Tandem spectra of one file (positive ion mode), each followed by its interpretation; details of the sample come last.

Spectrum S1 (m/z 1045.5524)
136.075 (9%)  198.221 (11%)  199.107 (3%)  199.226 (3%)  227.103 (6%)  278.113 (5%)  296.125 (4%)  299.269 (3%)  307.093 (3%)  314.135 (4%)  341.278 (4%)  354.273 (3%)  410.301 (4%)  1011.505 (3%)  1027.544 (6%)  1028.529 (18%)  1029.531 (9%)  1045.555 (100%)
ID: Likely formula C49H76N10O15 ([M+H]+, ion C49H77N10O15+). Class: Carboxylic acids and derivatives. Retention 5.1 min.
Peak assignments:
136.075 C8H10NO+
198.221 C13H28N+
199.107 C9H15N2O3+
227.103 C11H11N6+
278.113 C13H16N3O4+
296.125 C14H14N7O+
299.269 C17H35N2O2+
307.093 C15H11N6O2+
314.135 C14H16N7O2+
341.278 C19H37N2O3+
354.273 C19H36N3O3+
1027.544 C49H75N10O14+ (H2O lost)
1028.529 C49H74N9O15+ (NH3 lost)
1045.555 precursor

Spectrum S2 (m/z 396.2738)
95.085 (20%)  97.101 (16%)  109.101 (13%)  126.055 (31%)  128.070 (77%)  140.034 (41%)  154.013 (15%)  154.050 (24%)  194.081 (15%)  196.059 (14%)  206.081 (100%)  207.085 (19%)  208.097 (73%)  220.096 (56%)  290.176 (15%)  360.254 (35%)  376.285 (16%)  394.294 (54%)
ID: Likely formula C22H37NO5 ([M+H]+, ion C22H38NO5+). Retention 6.1 min.
Peak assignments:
95.085 C7H11+
97.101 C7H13+
109.101 C8H13+
126.055 C6H8NO2+
128.070 C6H10NO2+
140.034 C6H6NO3+
154.013 C6H4NO4+
154.050 C7H8NO3+
194.081 C10H12NO3+
196.059 C9H10NO4+
206.081 C11H12NO3+
208.097 C11H14NO3+

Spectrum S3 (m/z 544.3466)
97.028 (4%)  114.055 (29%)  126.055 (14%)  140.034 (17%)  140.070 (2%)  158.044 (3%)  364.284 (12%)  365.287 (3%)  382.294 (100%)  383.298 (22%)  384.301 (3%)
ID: Likely formula C28H49NO9 ([M+H]+, ion C28H50NO9+). Class: Fatty Acyls. Retention 6.2 min.
Peak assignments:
114.055 C5H8NO2+
126.055 C6H8NO2+
140.034 C6H6NO3+
364.284 C22H38NO3+
382.294 C22H40NO4+

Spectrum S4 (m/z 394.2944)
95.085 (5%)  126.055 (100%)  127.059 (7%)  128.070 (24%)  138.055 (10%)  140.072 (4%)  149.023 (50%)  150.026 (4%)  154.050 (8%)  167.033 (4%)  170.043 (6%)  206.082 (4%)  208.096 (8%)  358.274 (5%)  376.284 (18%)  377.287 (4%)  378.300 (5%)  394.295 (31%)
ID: The ion is C23H40NO4+. Retention 6.2 min.
Peak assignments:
95.085 C7H11+
126.055 C6H8NO2+
128.070 C6H10NO2+
138.055 C7H8NO2+
149.023 C8H5O3+
154.050 C7H8NO3+
167.033 C8H7O4+
170.043 C7H8NO4+
208.096 C11H14NO3+
376.284 C23H38NO3+ (H2O lost)
394.295 precursor

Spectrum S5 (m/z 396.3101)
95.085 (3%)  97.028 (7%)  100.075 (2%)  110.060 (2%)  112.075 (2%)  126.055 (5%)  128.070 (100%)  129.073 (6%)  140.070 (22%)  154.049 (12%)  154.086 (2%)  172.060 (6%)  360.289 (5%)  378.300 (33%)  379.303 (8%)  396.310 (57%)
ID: The ion is C23H42NO4+. Retention 6.7 min.
Peak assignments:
97.028 C5H5O2+
126.055 C6H8NO2+
128.070 C6H10NO2+
140.070 C7H10NO2+
154.049 C7H8NO3+
172.060 C7H10NO4+
360.289 C23H38NO2+ (2 H2O lost)
378.300 C23H40NO3+ (H2O lost)
396.310 precursor

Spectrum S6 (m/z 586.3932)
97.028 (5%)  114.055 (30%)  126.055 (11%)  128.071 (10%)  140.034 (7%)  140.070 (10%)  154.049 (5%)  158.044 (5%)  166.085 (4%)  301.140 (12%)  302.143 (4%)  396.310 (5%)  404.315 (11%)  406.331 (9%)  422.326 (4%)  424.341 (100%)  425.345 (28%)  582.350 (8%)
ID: Likely formula C31H55NO9 ([M+H]+, ion C31H56NO9+). Class: Fatty Acyls. Retention 7.3 min.
Peak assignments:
97.028 C5H5O2+
114.055 C5H8NO2+
126.055 C6H8NO2+
128.071 C6H10NO2+
140.034 C6H6NO3+
140.070 C7H10NO2+
154.049 C7H8NO3+
158.044 C6H8NO4+
166.085 C9H12NO2+
396.310 C23H42NO4+
404.315 C25H42NO3+
406.331 C25H44NO3+
422.326 C25H44NO4+
424.341 C25H46NO4+
Ranked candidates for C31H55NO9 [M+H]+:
epicoccamide D, CC(CCCCCCCCCCCCCCCCOC1OC(CO)C(O)C(O)C1O)C(O)=C1C(=O)C(C)N(C)C1=O: 0.10
other: 0.90

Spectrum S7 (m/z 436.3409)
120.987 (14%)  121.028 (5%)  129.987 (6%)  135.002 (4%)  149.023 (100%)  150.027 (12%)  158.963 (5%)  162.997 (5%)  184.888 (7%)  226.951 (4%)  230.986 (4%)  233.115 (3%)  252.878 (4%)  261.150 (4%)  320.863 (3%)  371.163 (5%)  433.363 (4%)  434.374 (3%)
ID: The ion is C26H46NO4+. Class: Benzene and substituted derivatives. Retention 10.3 min.
Peak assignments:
121.028 C7H5O2+
149.023 C8H5O3+
Ranked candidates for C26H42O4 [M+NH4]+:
Dinonyl phthalate, CCCCCCCCCOC(=O)c1ccccc1C(=O)OCCCCCCCCC: 0.08
Octyl decyl phthalate, CCCCCCCCCCOC(=O)c1ccccc1C(=O)OCCCCCCCC: 0.05
other: 0.87

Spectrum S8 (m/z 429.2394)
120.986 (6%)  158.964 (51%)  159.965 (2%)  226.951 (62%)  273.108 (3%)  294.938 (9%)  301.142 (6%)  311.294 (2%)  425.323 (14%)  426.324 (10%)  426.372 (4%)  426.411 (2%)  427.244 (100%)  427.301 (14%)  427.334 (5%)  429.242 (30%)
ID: No annotation. Retention 10.2 min.

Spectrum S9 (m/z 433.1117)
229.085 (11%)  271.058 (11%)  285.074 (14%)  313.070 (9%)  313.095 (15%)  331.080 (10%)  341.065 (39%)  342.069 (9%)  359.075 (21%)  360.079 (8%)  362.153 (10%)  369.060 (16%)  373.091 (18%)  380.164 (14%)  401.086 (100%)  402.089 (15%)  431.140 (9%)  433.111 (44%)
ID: The ion is C21H21O10+. Retention 3.7 min.
Peak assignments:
229.085 C14H13O3+
313.070 C17H13O6+
331.080 C17H15O7+
341.065 C18H13O7+ (C3H8O3 lost)
359.075 C18H15O8+ (C3H6O2 lost)
369.060 C19H13O8+ (C2H8O2 lost)
373.091 C19H17O8+ (C2H4O2 lost)
401.086 C20H17O9+ (CH4O lost)
433.111 precursor

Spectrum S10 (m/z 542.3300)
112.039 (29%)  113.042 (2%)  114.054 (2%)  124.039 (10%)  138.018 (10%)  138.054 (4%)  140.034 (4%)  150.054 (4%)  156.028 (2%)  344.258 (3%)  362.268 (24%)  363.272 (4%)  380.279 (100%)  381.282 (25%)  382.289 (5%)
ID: Likely formula C28H47NO9 ([M+H]+, ion C28H48NO9+). Retention 5.7 min.
Peak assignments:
112.039 C5H6NO2+
124.039 C6H6NO2+
138.018 C6H4NO3+
138.054 C7H8NO2+
140.034 C6H6NO3+
150.054 C8H8NO2+
362.268 C22H36NO3+
380.279 C22H38NO4+

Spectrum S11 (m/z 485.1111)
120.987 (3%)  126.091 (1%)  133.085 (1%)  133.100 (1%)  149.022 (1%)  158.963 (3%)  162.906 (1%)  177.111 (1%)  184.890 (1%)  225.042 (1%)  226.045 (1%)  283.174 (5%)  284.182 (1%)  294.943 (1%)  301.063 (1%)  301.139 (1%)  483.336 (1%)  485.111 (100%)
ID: Unassigned. Retention 8.1 min.

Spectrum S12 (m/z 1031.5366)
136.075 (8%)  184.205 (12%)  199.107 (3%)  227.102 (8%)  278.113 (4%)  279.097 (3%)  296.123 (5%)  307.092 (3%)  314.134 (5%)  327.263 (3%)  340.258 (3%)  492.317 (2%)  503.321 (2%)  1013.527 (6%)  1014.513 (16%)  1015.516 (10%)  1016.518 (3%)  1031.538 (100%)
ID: Likely formula C48H74N10O15 ([M+H]+, ion C48H75N10O15+). Retention 4.8 min.
Peak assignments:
136.075 C8H10NO+
184.205 C12H26N+
199.107 C9H15N2O3+
227.102 C10H15N2O4+
278.113 C13H16N3O4+
279.097 C13H15N2O5+
296.123 C13H18N3O5+
307.092 C14H15N2O6+
314.134 C13H20N3O6+
327.263 C18H35N2O3+
340.258 C18H34N3O3+
1013.527 C48H73N10O14+ (H2O lost)
1014.513 C48H72N9O15+ (NH3 lost)
1015.516 C48H73N9O15+•
1031.538 precursor

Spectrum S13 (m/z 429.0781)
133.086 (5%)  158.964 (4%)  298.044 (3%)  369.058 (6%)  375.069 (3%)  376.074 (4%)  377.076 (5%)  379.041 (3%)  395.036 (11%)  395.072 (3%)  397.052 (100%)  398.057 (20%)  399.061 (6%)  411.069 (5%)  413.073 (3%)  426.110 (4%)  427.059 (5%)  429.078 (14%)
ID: The ion is C19H18NaO10+. Retention 3.5 min.
Peak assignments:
369.058 C19H13O8+ (H5NaO2 lost)
397.052 C18H14NaO9+ (CH4O lost)
429.078 precursor

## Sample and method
Source given for the study: culture-fungus
Acquired on: maXis
Preparation in this study: Rice solid-medium fermentation, methanol extraction, vacuum liquid chromatography with hexane-dichloromethane-methanol gradient; LC-MS on maXis QTOF.
This injection: method: maXis QTOF LC-MS; material: fungal culture extract on rice medium; medium: rice
Title: Deep Sea Marine Fungus VLC Fractions
Accession: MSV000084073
